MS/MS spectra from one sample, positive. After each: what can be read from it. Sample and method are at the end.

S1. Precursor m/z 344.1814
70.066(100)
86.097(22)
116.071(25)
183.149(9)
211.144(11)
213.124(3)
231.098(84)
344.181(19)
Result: Likely formula C15H25N3O6 ([M+H]+, ion C15H26N3O6+). Likely class: Polypeptides. Estimated probability 0.98. RT 7.3 min.
Assigned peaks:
- 344.181 C15H26N3O6+ (precursor)
- 231.098 C9H15N2O5+ loss of C6H11NO
- 211.144 C11H19N2O2+ loss of C4H7NO4
- 183.149 C10H19N2O+ loss of C5H7NO5
- 116.071 C5H10NO2+
- 86.097 C5H12N+
- 70.066 C4H8N+
Chance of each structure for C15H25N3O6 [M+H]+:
- Ile-Asp-Pro, CCC(C)C(N)C(=O)NC(CC(=O)O)C(=O)N1CCCC1C(=O)O 0.49
- Leu-Asp-Pro, CC(C)CC(N)C(=O)NC(CC(=O)O)C(=O)N1CCCC1C(=O)O 0.11
- not listed 0.40

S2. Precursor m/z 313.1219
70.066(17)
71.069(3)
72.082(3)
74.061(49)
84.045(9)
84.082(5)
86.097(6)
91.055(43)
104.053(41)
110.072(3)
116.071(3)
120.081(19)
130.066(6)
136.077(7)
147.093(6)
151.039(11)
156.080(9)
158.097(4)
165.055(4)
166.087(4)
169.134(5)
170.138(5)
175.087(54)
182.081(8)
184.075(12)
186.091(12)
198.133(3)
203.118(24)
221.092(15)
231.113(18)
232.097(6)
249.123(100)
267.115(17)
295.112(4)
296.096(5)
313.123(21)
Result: Likely formula C14H20N2O4S ([M+H]+, ion C14H21N2O4S+). Likely class: Carboxylic acids and derivatives. Estimated probability 0.96. RT 7.3 min.
Assigned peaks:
- 313.123 C14H21N2O4S+ (precursor)
- 296.096 C14H18NO4S+ loss of NH3
- 249.123 C13H17N2O3+ loss of CH4OS
- 232.097 C13H14NO3+ loss of CH7NOS
- 231.113 C13H15N2O2+ loss of CH6O2S
- 221.092 C11H13N2O3+ loss of C3H8OS
- 203.118 C12H15N2O+ loss of C2H6O3S
- 186.091 C12H12NO+ loss of C2H9NO3S
- 184.075 C12H10NO+ loss of C2H11NO3S
- 182.081 C9H12NO3+ loss of C5H9NOS
- 175.087 C10H11N2O+ loss of C4H10O3S
- 169.134 C9H17N2O+ loss of C5H4O3S
- 158.097 C11H12N+ loss of C3H9NO4S
- 156.080 C11H10N+ loss of C3H11NO4S
- 151.039 C8H7O3+ loss of C6H14N2OS
- 147.093 C9H11N2+ loss of C5H10O4S
- 136.077 C8H10NO+ loss of C6H11NO3S
- 130.066 C9H8N+ loss of C5H13NO4S
- 120.081 C8H10N+ loss of C6H11NO4S
- 104.053 C4H10NS+
- 91.055 C7H7+
- 86.097 C5H12N+
- 84.082 C5H10N+
- 84.045 C4H6NO+
- 74.061 C3H8NO+
- 70.066 C4H8N+
Chance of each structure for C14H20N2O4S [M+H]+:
- CS(=O)CCC(N)C(=O)NC(Cc1ccccc1)C(=O)O (in silico) 0.22
- not listed 0.78

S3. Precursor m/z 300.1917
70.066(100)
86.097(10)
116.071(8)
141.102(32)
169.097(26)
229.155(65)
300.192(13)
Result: Likely formula C14H25N3O4 ([M+H]+, ion C14H26N3O4+). Estimated probability 1.00. RT 7.4 min.
Assigned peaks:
- 300.192 C14H26N3O4+ (precursor)
- 229.155 C11H21N2O3+ loss of C3H5NO
- 169.097 C8H13N2O2+ loss of C6H13NO2
- 141.102 C7H13N2O+ loss of C7H13NO3
- 116.071 C5H10NO2+ loss of C9H16N2O2
- 86.097 C5H12N+
- 70.066 C4H8N+
Chance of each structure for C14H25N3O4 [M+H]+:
- Ala-Pro-Ile, CCC(C)C(NC(=O)C1CCCN1C(=O)C(C)N)C(=O)O 0.48
- Ala-Pro-Leu, CC(C)CC(NC(=O)C1CCCN1C(=O)C(C)N)C(=O)O 0.12
- not listed 0.40

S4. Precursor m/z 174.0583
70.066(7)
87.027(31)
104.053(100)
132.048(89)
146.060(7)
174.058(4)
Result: Ion formula C7H12NO2S+; adduct and structure open. Estimated probability 1.00. RT 7.5 min.
Assigned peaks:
- 174.058 C7H12NO2S+ (precursor)
- 132.048 C5H10NOS+ loss of C2H2O
- 104.053 C4H10NS+ loss of C3H2O2
- 87.027 C4H7S+ loss of C3H5NO2
- 70.066 C4H8N+ loss of C3H4O2S

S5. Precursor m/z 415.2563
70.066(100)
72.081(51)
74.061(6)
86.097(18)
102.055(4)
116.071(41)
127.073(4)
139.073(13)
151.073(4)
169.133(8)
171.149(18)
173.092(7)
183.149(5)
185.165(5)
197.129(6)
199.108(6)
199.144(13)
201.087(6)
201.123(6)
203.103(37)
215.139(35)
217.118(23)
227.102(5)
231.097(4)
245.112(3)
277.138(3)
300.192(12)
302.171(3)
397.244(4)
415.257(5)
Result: Likely formula C19H34N4O6 ([M+H]+, ion C19H35N4O6+). Estimated probability 0.94. RT 7.5 min.
Assigned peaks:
- 415.257 C19H35N4O6+ (precursor)
- 300.192 C14H26N3O4+ loss of C5H9NO2
- 217.118 C9H17N2O4+ loss of C10H18N2O2
- 215.139 C10H19N2O3+
- 203.103 C8H15N2O4+
- 201.123 C9H17N2O3+
- 201.087 C8H13N2O4+
- 199.144 C10H19N2O2+
- 199.108 C9H15N2O3+
- 197.129 C10H17N2O2+
- 185.165 C10H21N2O+
- 183.149 C10H19N2O+
- 173.092 C7H13N2O3+
- 171.149 C9H19N2O+
- 169.133 C9H17N2O+
- 116.071 C5H10NO2+
- 102.055 C4H8NO2+
- 86.097 C5H12N+
- 74.061 C3H8NO+
- 72.081 C4H10N+
- 70.066 C4H8N+

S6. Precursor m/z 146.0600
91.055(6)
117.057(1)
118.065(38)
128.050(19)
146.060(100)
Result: Ion formula C9H8NO+; adduct and structure open. Possibly formed in the source. Estimated probability 1.00. RT 7.5 min.
Assigned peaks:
- 146.060 C9H8NO+ (precursor)
- 128.050 C9H6N+ loss of H2O
- 118.065 C8H8N+ loss of CO
- 91.055 C7H7+ loss of C2HNO

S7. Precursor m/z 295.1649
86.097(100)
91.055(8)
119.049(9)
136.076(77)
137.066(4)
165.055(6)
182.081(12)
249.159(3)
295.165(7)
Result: Level 2: Ile-Tyr | C15H22N2O4 | [M+H]+ | CCC(C)C(N)C(=O)NC(Cc1ccc(O)cc1)C(=O)O Isomers are not excluded. RT 7.5 min.
Assigned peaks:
- 295.165 C15H23N2O4+ (precursor)
- 182.081 C9H12NO3+ loss of C6H11NO
- 165.055 C9H9O3+ loss of C6H14N2O
- 136.076 C8H10NO+ loss of C7H13NO3
- 119.049 C8H7O+ loss of C7H16N2O3
- 91.055 C7H7+
- 86.097 C5H12N+

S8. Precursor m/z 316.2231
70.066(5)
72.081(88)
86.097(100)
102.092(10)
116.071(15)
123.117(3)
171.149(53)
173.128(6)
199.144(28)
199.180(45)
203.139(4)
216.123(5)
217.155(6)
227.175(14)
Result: Likely formula C15H29N3O4 ([M+H]+, ion C15H30N3O4+). Estimated probability 0.98. RT 7.6 min.
Assigned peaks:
- 227.175 C12H23N2O2+ loss of C3H7NO2
- 217.155 C10H21N2O3+ loss of C5H9NO
- 216.123 C10H18NO4+ loss of C5H12N2
- 203.139 C9H19N2O3+ loss of C6H11NO
- 199.180 C11H23N2O+ loss of C4H7NO3
- 199.144 C10H19N2O2+ loss of C5H11NO2
- 173.128 C8H17N2O2+ loss of C7H13NO2
- 171.149 C9H19N2O+ loss of C6H11NO3
- 116.071 C5H10NO2+
- 102.092 C5H12NO+
- 86.097 C5H12N+
- 72.081 C4H10N+
- 70.066 C4H8N+

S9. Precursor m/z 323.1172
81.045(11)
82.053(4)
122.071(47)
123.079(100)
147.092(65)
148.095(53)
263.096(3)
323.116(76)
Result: Ion formula C14H19N4O3S+; adduct and structure open. Likely class: Diazines. Estimated probability 0.92. RT 7.9 min.
Assigned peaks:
- 323.116 C14H19N4O3S+ (precursor)
- 147.092 C9H11N2+ loss of C5H8N2O3S
- 123.079 C6H9N3+•
- 122.071 C6H8N3+
- 81.045 C4H5N2+
Chance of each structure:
- Cc1ncc(C[n+]2csc(CCOC(=O)CO)c2C)c(N)n1 as [M]+ 0.25
- CC(=O)OCCc1sc(=O)n(Cc2cnc(C)nc2N)c1C as [M+H]+ (in silico) 0.04
- not listed 0.71

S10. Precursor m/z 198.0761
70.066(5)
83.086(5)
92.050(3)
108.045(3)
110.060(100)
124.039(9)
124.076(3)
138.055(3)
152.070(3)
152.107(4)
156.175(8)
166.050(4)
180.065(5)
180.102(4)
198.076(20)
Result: Likely formula C9H11NO4 ([M+H]+, ion C9H12NO4+). Estimated probability 0.91. RT 7.9 min.
Assigned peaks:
- 198.076 C9H12NO4+ (precursor)
- 180.065 C9H10NO3+ loss of H2O
- 124.039 C6H6NO2+ loss of C3H6O2
- 110.060 C6H8NO+ loss of C3H4O3
- 83.086 C6H11+ loss of C3HNO4
- 70.066 C4H8N+ loss of C5H4O4
Chance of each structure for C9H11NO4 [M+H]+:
- 2,3-dihydroxy-N-(4-hydroxyphenyl)propanamide, O=C(Nc1ccc(O)cc1)C(O)CO 0.08
- 2-hydroxyethyl 5-amino-2-hydroxybenzoate, Nc1ccc(O)c(C(=O)OCCO)c1 0.05
- not listed 0.87

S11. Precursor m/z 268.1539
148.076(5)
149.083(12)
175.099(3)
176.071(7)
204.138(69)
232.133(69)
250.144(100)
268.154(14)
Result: Likely formula C14H21NO4 ([M+H]+, ion C14H22NO4+). Estimated probability 0.91. RT 8.0 min.
Assigned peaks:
- 268.154 C14H22NO4+ (precursor)
- 250.144 C14H20NO3+ loss of H2O
- 232.133 C14H18NO2+ loss of 2 H2O
- 204.138 C13H18NO+ loss of CH2O2 + H2O
- 149.083 C9H11NO+•
- 148.076 C9H10NO+ loss of C5H12O3

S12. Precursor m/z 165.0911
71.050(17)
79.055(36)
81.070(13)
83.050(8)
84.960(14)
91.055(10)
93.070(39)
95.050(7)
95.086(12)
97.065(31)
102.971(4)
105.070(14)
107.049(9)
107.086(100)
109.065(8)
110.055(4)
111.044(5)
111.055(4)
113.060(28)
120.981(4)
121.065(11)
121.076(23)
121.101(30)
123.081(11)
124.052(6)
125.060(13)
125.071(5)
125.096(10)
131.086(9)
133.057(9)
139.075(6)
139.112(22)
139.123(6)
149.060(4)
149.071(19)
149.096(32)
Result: Ion formula C10H13O2+; adduct and structure open. Estimated probability 1.00. RT 8.0 min.
Assigned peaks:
- 149.060 C9H9O2+ loss of CH4
- 139.075 C8H11O2+ loss of C2H2
- 125.060 C7H9O2+ loss of C3H4
- 123.081 C8H11O+ loss of C2H2O
- 121.101 C9H13+ loss of CO2
- 121.065 C8H9O+ loss of C2H4O
- 113.060 C6H9O2+ loss of C4H4
- 111.044 C6H7O2+ loss of C4H6
- 109.065 C7H9O+ loss of C3H4O
- 107.086 C8H11+ loss of C2H2O2
- 107.049 C7H7O+ loss of C3H6O
- 105.070 C8H9+ loss of C2H4O2
- 97.065 C6H9O+ loss of C4H4O
- 95.086 C7H11+ loss of C3H2O2
- 95.050 C6H7O+ loss of C4H6O
- 93.070 C7H9+ loss of C3H4O2
- 91.055 C7H7+ loss of C3H6O2
- 83.050 C5H7O+ loss of C5H6O
- 81.070 C6H9+ loss of C4H4O2
- 79.055 C6H7+ loss of C4H6O2
- 71.050 C4H7O+ loss of C6H6O

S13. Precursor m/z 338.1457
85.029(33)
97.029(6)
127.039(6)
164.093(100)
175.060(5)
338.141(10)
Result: Likely formula C14H19N5O5 ([M+H]+, ion C14H20N5O5+). Likely class: Purine nucleosides. Estimated probability 0.98. RT 8.1 min.
Assigned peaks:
- 175.060 C7H11O5+ loss of C7H9N5
- 127.039 C6H7O3+
- 97.029 C5H5O2+
- 85.029 C4H5O2+

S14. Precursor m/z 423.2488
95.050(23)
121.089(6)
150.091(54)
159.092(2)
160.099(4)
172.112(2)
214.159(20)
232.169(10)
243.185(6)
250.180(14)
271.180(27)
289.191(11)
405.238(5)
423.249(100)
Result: Tentative composition C22H35N2O6+. Estimated probability 0.83. RT 8.2 min.
Assigned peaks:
- 423.249 C22H35N2O6+ (precursor)
- 405.238 C22H33N2O5+ loss of H2O
- 289.191 C17H25N2O2+ loss of C5H10O4
- 271.180 C17H23N2O+ loss of C5H12O5
- 250.180 C15H24NO2+ loss of C7H11NO4
- 243.185 C16H23N2+ loss of C6H12O6
- 232.169 C15H22NO+ loss of C7H13NO5
- 214.159 C15H20N+
- 150.091 C9H12NO+
- 121.089 C8H11N+•
- 95.050 C6H7O+

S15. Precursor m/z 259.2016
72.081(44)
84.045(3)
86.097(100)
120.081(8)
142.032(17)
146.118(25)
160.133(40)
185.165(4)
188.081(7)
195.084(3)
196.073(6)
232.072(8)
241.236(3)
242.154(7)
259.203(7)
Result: Likely formula C13H26N2O3 ([M+H]+, ion C13H27N2O3+). Likely class: Carboxylic acids and derivatives. Estimated probability 0.95. RT 8.3 min.
Assigned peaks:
- 259.203 C13H27N2O3+ (precursor)
- 160.133 C8H18NO2+ loss of C5H9NO
- 146.118 C7H16NO2+ loss of C6H11NO
- 120.081 C8H10N+ loss of C5H17NO3
- 86.097 C5H12N+ loss of C8H15NO3
- 72.081 C4H10N+ loss of C9H17NO3
Chance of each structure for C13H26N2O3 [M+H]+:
- CCOC(=O)C(NC(=O)C(N)C(C)C)C(C)CC (in silico) 0.13
- not listed 0.87

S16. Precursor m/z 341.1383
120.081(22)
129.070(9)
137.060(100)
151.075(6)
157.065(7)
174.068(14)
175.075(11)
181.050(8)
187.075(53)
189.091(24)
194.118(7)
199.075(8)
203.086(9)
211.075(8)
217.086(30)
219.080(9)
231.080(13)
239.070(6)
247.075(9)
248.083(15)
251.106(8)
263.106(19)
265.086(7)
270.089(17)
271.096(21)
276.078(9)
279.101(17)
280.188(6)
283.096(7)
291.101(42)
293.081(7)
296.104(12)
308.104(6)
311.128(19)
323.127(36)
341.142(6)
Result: Formula only (level 4): ion C20H21O5+; adduct uncertain. RT 8.7 min.
Assigned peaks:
- 341.142 C20H21O5+ (precursor)
- 323.127 C20H19O4+ loss of H2O
- 311.128 C19H19O4+ loss of CH2O
- 296.104 C18H16O4+•
- 293.081 C18H13O4+ loss of C2H8O
- 291.101 C19H15O3+ loss of CH6O2
- 283.096 C17H15O4+ loss of C3H6O
- 279.101 C18H15O3+ loss of C2H6O2
- 271.096 C16H15O4+ loss of C4H6O
- 270.089 C16H14O4+•
- 265.086 C17H13O3+ loss of C3H8O2
- 263.106 C18H15O2+ loss of C2H6O3
- 251.106 C17H15O2+ loss of C3H6O3
- 248.083 C17H12O2+•
- 247.075 C17H11O2+ loss of C3H10O3
- 239.070 C15H11O3+ loss of C5H10O2
- 231.080 C17H11O+ loss of C3H10O4
- 219.080 C16H11O+ loss of C4H10O4
- 217.086 C13H13O3+ loss of C7H8O2
- 211.075 C14H11O2+ loss of C6H10O3
- 203.086 C16H11+ loss of C4H10O5
- 199.075 C13H11O2+ loss of C7H10O3
- 189.091 C12H13O2+ loss of C8H8O3
- 187.075 C12H11O2+ loss of C8H10O3
- 181.050 C9H9O4+ loss of C11H12O
- 175.075 C11H11O2+ loss of C9H10O3
- 174.068 C11H10O2+•
- 157.065 C11H9O+ loss of C9H12O4
- 151.075 C9H11O2+ loss of C11H10O3
- 137.060 C8H9O2+
- 129.070 C10H9+

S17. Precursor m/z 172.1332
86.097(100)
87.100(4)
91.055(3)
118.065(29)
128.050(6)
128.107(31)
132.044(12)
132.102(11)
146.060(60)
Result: Ion formula C9H18NO2+; adduct and structure open. Estimated probability 0.96. RT 8.7 min.
Assigned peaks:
- 132.102 C6H14NO2+ loss of C3H4
- 128.107 C7H14NO+ loss of C2H4O
- 86.097 C5H12N+ loss of C4H6O2

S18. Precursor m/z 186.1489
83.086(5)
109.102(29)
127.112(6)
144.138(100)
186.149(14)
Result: Ion formula C10H20NO2+; adduct and structure open. Estimated probability 1.00. RT 8.8 min.
Assigned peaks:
- 186.149 C10H20NO2+ (precursor)
- 144.138 C8H18NO+ loss of C2H2O
- 127.112 C8H15O+ loss of C2H5NO
- 109.102 C8H13+ loss of C2H7NO2
- 83.086 C6H11+ loss of C4H9NO2

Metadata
Organism or sample type: Streptomyces scabies
Acquired on: Q Exactive
This injection: extract: methanol; medium: OBA; genotype: wild type
Title: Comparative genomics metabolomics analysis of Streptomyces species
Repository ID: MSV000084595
